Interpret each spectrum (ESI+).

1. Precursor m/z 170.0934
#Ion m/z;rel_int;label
96.069;1000;
95.061;702;C5H7N2+ loss of C2H5NO2
109.076;263;C6H9N2+ loss of CH3NO2
97.076;185;C5H9N2+ loss of C2H3NO2
124.088;129;
83.061;96;C4H7N2+ loss of C3H5NO2
125.072;78;C6H9N2O+ loss of CH3NO
81.046;69;C4H5N2+ loss of C3H7NO2
170.092;54;precursor
68.051;53;C4H6N+
126.103;35;C6H12N3+ loss of CO2
ID: Putatively 3-methylhistidine (C7H11N3O2, [M+H]+): Cn1cncc1CC(N)C(=O)O Ambiguous: 1-Methyl-L-histidine (Cn1cnc(CC(N)C(=O)O)c1) fits too. Class: Organic acids and derivatives / Carboxylic acids and derivatives. RT 0.2 min.

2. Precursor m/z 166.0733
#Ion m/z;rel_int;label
149.047;1000;C6H5N4O+ loss of NH3
85.059;469;
166.074;325;precursor
124.051;250;C5H6N3O+ loss of CH2N2
95.059;138;
110.036;120;C4H4N3O+ loss of C2H4N2
67.018;86;
135.032;62;
121.075;60;
119.048;58;
100.077;54;
121.051;51;C5H5N4+ loss of CH3NO
77.039;50;
91.056;49;
150.051;49;
94.041;46;C4H4N3+ loss of C2H4N2O
123.048;40;
109.076;38;
96.057;35;
107.026;35;
112.090;31;
142.062;31;
ID: Ion C6H8N5O+, likely [M+H]+ of C6H7N5O; structure open. Likely class: Imidazopyrimidines. Confidence 0.95. RT 0.4 min.
Possible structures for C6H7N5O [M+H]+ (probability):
33% 7-MeG, Cn1cnc2nc(N)nc(O)c21
5% 1-Methylguanine, Cn1c(N)nc2nc[nH]c2c1=O
62% other

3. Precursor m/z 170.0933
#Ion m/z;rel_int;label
100.076;1000;C5H10NO+ loss of C2H2N2O
85.060;674;
95.061;201;C5H7N2+ loss of C2H5NO2
96.069;125;
170.092;89;precursor
142.098;86;C6H12N3O+ loss of CO
82.067;57;
67.018;56;C4H3O+
97.075;46;
156.067;42;
110.071;41;C5H8N3+ loss of C2H4O2
101.078;40;
125.072;39;
ID: Ion C7H12N3O2+, likely [M+H]+ of C7H11N3O2; structure open. Confidence 0.92. RT 0.4 min.

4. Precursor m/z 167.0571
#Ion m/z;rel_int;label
124.051;1000;C5H6N3O+ loss of HNCO
150.030;242;C6H4N3O2+ loss of NH3
167.057;229;precursor
85.060;113;
96.056;71;C4H6N3+ loss of C2HNO2
149.047;63;C6H5N4O+ loss of H2O
95.061;62;C5H7N2+ loss of CN2O2
125.053;54;
148.040;31;
ID: Ion C6H7N4O2+, likely [M+H]+ of C6H6N4O2; structure open. Confidence 0.99. RT 0.4 min.
Possible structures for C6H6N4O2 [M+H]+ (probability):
12% 7-methylxanthine, Cn1cnc2nc(O)nc(O)c21
5% Cn1c(O)nc(O)c2ncnc1-2 (in silico)
83% other

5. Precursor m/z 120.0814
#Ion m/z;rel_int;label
103.055;1000;C8H7+ loss of NH3
91.056;456;C7H7+ loss of CH3N
77.040;322;
120.080;127;precursor
105.045;125;
102.048;80;
118.064;67;
95.048;57;
104.061;54;
92.056;48;
ID: Ion formula C8H10N+; adduct and structure open. Confidence 1.00. RT 0.6 min.

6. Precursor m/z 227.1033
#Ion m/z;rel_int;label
120.081;1000;C8H10N+
84.045;790;C4H6NO+
116.071;477;C5H10NO2+
70.066;304;C4H8N+
121.084;162;
166.087;121;C9H12NO2+ loss of CH3NO2
142.087;119;C7H12NO2+ loss of C3H3NO2
103.055;115;C8H7+
84.081;115;C5H10N+
181.097;89;C9H13N2O2+ loss of CH2O2
169.098;87;C8H13N2O2+ loss of C2H2O2
227.104;45;precursor
167.058;42;
85.060;36;
107.050;34;
124.075;31;
ID: Ion formula C10H15N2O4+; adduct and structure open. Likely class: Carboxylic acids and derivatives. Confidence 1.00. RT 0.6 min.

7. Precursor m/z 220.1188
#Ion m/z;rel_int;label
124.076;1000;C7H10NO+ loss of C2H8O4
100.076;512;C5H10NO+
98.024;471;C4H4NO2+
142.087;389;C7H12NO2+ loss of C2H6O3
90.056;356;C3H8NO2+
95.050;320;C6H7O+
184.098;285;C9H14NO3+ loss of 2 H2O
202.108;274;C9H16NO4+ loss of H2O
130.066;265;C9H8N+ loss of H10O5
158.060;263;
132.047;161;
85.065;158;C5H9O+
96.082;149;
157.076;141;
70.030;134;C3H4NO+
113.061;111;C6H9O2+
220.116;103;
160.097;86;C7H14NO3+ (*CNC(=O)C(O)C(C)(C)CO)
175.086;81;
72.046;76;
114.092;66;C6H12NO+
143.088;44;
166.086;44;C9H12NO2+ loss of 3 H2O
83.050;43;C5H7O+
67.055;43;C5H7+
156.103;41;C8H14NO2+ loss of CH2O2 + H2O
112.075;39;
125.079;39;
103.056;38;
104.050;37;
100.038;34;
116.032;34;
146.085;32;
99.028;31;
174.114;31;
131.068;30;
ID: pantothenic acid, CC(C)(CO)C(O)C(=O)NCCC(=O)O; C9H17NO5, [M+H]+. No standard was run. Likely class: Organooxygen compounds. Confidence 0.91. RT 0.6 min.
Possible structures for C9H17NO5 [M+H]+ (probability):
91% pantothenic acid, CC(C)(CO)C(O)C(=O)NCCC(=O)O
9% other

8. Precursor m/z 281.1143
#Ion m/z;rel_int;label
130.051;1000;C5H8NO3+
107.050;993;C7H7O+
84.045;340;C4H6NO+
152.071;149;C8H10NO2+
147.077;79;C5H11N2O3+
108.054;76;
129.067;75;C5H9N2O2+
131.054;52;
83.061;41;C4H7N2+
ID: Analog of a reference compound (NC(=O)CCC(NC(=O)CCc1ccccc1)C(=O)O); mass difference +1.9793, +O -CH2. That gives C13H16N2O5 ([M+H]+). RT 0.7 min.

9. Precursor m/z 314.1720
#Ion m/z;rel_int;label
182.129;1000;C9H16N3O+
95.061;372;C5H7N2+
112.087;332;C5H10N3+
164.119;183;C9H14N3+
183.133;86;
ID: Ion C14H24N3O5+, likely [M+H]+ of C14H23N3O5; structure open. Confidence 0.97. RT 0.7 min.

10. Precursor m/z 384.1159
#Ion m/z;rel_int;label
252.074;1000;C9H10N5O4+ (*n1cnc2c(NC(CC(=O)O)C(=O)O)ncnc21)
162.078;252;C7H8N5+
234.063;175;
192.052;146;
253.076;141;
188.057;130;
136.062;128;C5H6N5+ protonated adenine
206.068;110;
ID: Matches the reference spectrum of S-N6-succinyladenosine. Formula C14H17N5O8, ion [M+H]+, structure O=C(O)CC(Nc1ncnc2c1ncn2C1OC(CO)C(O)C1O)C(=O)O. Compound class: Purine nucleosides. RT 0.7 min.

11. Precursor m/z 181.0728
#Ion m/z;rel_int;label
138.067;1000;C6H8N3O+ loss of HNCO
181.072;755;precursor
110.072;473;C5H8N3+ loss of C2HNO2
163.062;460;C7H7N4O+ loss of H2O
122.060;327;C5H6N4+•
108.056;270;C5H6N3+ loss of C2H3NO2
123.044;242;C5H5N3O+•
137.083;197;C6H9N4+ loss of CO2
135.067;192;C6H7N4+ loss of CH2O2
113.036;132;C4H5N2O2+ loss of C3H4N2
83.061;111;C4H7N2+ loss of C3H2N2O2
139.070;110;
67.030;82;C3H3N2+
69.046;66;C3H5N2+
109.040;65;C5H5N2O+ loss of C2H4N2O
148.039;38;
94.041;38;
164.067;36;
111.076;30;
ID: [M+H]+ of Theobromine (C7H8N4O2); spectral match. Cn1cnc2c1c(=O)[nH]c(=O)n2C Regioisomers cannot be ruled out by MS2. Belongs to Organoheterocyclic compounds / Imidazopyrimidines. RT 0.7 min.

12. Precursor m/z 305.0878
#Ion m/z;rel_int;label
129.055;1000;C6H9O3+
141.019;248;C6H5O4+
101.060;132;C5H9O2+
95.014;92;C5H3O2+
85.029;76;C4H5O2+
151.077;70;C9H11O2+
113.024;63;C5H5O3+
130.058;50;
111.045;49;C6H7O2+
123.009;47;
155.046;40;
ID: Ion C12H17O9+, likely [M+H]+ of C12H16O9; structure open. Likely class: Organooxygen compounds. Confidence 0.94. RT 0.8 min.
Possible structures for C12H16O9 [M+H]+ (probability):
16% CC1=C(OC2OC(C(=O)O)C(O)C(O)C2O)C(=O)C(C)O1 (in silico)
84% other

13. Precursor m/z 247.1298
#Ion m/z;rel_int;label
86.097;1000;C5H12N+
74.024;388;C2H4NO2+
151.075;231;C9H11O2+ loss of CH8N2O3
155.118;230;C8H15N2O+ loss of C2H4O4
132.101;226;
107.049;225;C7H7O+
201.124;216;C9H17N2O3+ loss of CH2O2
155.071;198;C8H11O3+ loss of C2H8N2O2
137.060;175;C8H9O2+
96.070;133;
88.041;91;C3H6NO2+
112.113;89;C7H14N+
138.093;81;C8H12NO+
109.077;70;C6H9N2+
179.071;68;
177.102;60;
184.101;57;
153.057;56;
142.053;55;
123.082;51;C8H11O+
125.024;48;C6H5O3+
87.103;48;
141.073;47;
120.082;45;C8H10N+
219.077;45;
ID: Ion C10H19N2O5+, likely [M+H]+ of C10H18N2O5; structure open. Confidence 0.99. RT 0.8 min.
Possible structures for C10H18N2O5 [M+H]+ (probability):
24% beta-Aspartylleucine, CC(C)CC(NC(=O)CC(N)C(=O)O)C(=O)O
10% beta-Asp-Ile, CCC(C)C(NC(=O)CC(N)C(=O)O)C(=O)O
66% other

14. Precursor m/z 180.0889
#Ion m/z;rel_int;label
180.089;1000;precursor
110.036;747;C4H4N3O+ loss of C3H6N2
135.031;698;C5H3N4O+ loss of C2H7N
153.040;218;
137.082;181;C6H9N4+ loss of HNCO
122.059;171;C5H6N4+•
147.054;153;C6H5N5+•
163.061;144;
162.077;135;C7H8N5+ loss of H2O
165.066;112;C6H7N5O+•
71.061;107;C3H7N2+
136.034;95;
168.028;79;
82.041;57;C3H4N3+ loss of C4H6N2O
137.049;42;
149.045;42;
148.038;38;
178.071;35;
122.038;35;
164.057;35;C6H6N5O+ loss of CH4
111.040;29;
94.041;28;
138.067;26;
133.034;26;
107.036;26;
135.070;24;
ID: Ion C7H10N5O+, likely [M+H]+ of C7H9N5O; structure open. Likely class: Imidazopyrimidines. Confidence 1.00. RT 0.8 min.
Possible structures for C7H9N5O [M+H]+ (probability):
32% CN(C)c1nc2nc[nH]c2c(=O)[nH]1
68% other

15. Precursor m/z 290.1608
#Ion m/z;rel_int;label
85.029;1000;C4H5O2+
111.045;711;C6H7O2+
101.061;388;C5H9O2+
290.160;312;precursor
129.056;185;C6H9O3+
213.077;185;C10H13O5+ loss of C3H11NO
144.103;177;C7H14NO2+
134.061;138;C8H8NO+
83.051;137;
112.049;92;
231.087;72;C10H15O6+ loss of C3H9N
109.031;56;
102.062;50;
197.080;49;
185.081;46;C9H13O4+
151.074;45;
129.077;44;
86.033;41;
109.076;36;
123.028;35;
155.070;34;
137.062;31;
214.080;31;
ID: Lipid: CAR 6:1;O2 (C13H23NO6, [M+H]+). RT 0.9 min.

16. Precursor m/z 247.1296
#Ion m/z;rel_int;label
134.061;1000;C8H8NO+
86.097;413;C5H12N+
155.071;386;C8H11O3+ loss of C2H8N2O2
132.045;238;C8H6NO+
151.075;232;
137.061;215;C8H9O2+
197.082;168;
74.025;135;
179.072;118;
186.103;87;
219.092;86;
133.064;74;
107.049;74;C7H7O+
109.066;60;C7H9O+
135.080;52;C9H11O+
111.046;51;
132.104;51;
146.066;49;
130.028;48;
135.066;46;
123.080;43;
79.058;41;
138.091;39;
105.036;39;
153.056;38;
112.078;38;
156.103;37;
128.052;36;
169.083;35;
93.070;33;
201.123;30;
ID: Ion C10H19N2O5+, likely [M+H]+ of C10H18N2O5; structure open. Confidence 0.97. RT 0.9 min.

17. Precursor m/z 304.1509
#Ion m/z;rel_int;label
86.097;1000;C5H12N+
132.102;872;C6H14NO2+
143.119;630;C7H15N2O+
145.061;628;C5H9N2O3+
127.051;368;C5H7N2O2+
99.056;182;C4H7N2O+
128.035;179;C5H6NO3+
189.123;170;
240.134;162;
173.056;128;C6H9N2O4+
100.040;122;C4H6NO2+
70.030;100;C3H4NO+
74.025;97;C2H4NO2+
261.085;95;
134.059;92;
133.106;83;
88.040;82;C3H6NO2+
100.076;74;C5H10NO+
85.030;72;C4H5O2+
86.022;58;
233.094;57;C12H13N2O3+ loss of H9NO3
130.046;49;
117.067;45;C4H9N2O2+
87.102;43;
156.052;38;
162.022;36;
201.119;36;
155.046;35;
110.070;34;
84.081;34;
171.116;34;
197.050;33;
239.089;33;
129.069;32;
116.036;32;
144.068;31;
ID: Ion C12H22N3O6+, likely [M+H]+ of C12H21N3O6; structure open. Likely class: Polypeptides. Confidence 0.96. RT 0.9 min.
Possible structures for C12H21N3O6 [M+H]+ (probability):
16% Asp-Gly-Leu, CC(C)CC(NC(=O)CNC(=O)C(N)CC(=O)O)C(=O)O
9% Asp-Gly-Ile, CCC(C)C(NC(=O)CNC(=O)C(N)CC(=O)O)C(=O)O
75% other

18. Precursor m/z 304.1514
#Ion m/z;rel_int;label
132.102;1000;C6H14NO2+
86.097;944;C5H12N+
143.120;729;C7H15N2O+
145.061;553;C5H9N2O3+
127.051;417;C5H7N2O2+
128.035;283;C5H6NO3+
100.040;209;C4H6NO2+
240.135;198;C11H18N3O3+ loss of CH2O2 + H2O
189.123;183;C8H17N2O3+
99.056;163;C4H7N2O+
113.060;139;C6H9O2+
173.054;132;
261.087;113;
302.163;110;
85.029;107;C4H5O2+
74.024;99;C2H4NO2+
201.122;90;
172.072;89;C6H10N3O3+
70.031;86;
132.045;86;C8H6NO+
197.082;75;C10H13O4+
197.051;73;
155.042;72;
86.027;70;
166.087;60;C9H12NO2+
171.114;59;C8H15N2O2+
130.050;56;C5H8NO3+
87.101;54;
109.067;53;
226.027;48;
100.078;46;
141.059;46;
146.064;44;
154.089;44;
233.097;44;
117.064;43;
ID: Ion C12H22N3O6+, likely [M+H]+ of C12H21N3O6; structure open. Likely class: Polypeptides. Confidence 0.95. RT 1.0 min.
Possible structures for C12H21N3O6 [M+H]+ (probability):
16% Asp-Gly-Leu, CC(C)CC(NC(=O)CNC(=O)C(N)CC(=O)O)C(=O)O
9% Asp-Gly-Ile, CCC(C)C(NC(=O)CNC(=O)C(N)CC(=O)O)C(=O)O
75% other

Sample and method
Organism: Homo sapiens
MS platform: maXis
This injection: treatment: before probiotic supplement; material: urine; clinical group: pregnant; method: C18 RP-UHPLC, positive, Bruker maXis Impact
Dataset: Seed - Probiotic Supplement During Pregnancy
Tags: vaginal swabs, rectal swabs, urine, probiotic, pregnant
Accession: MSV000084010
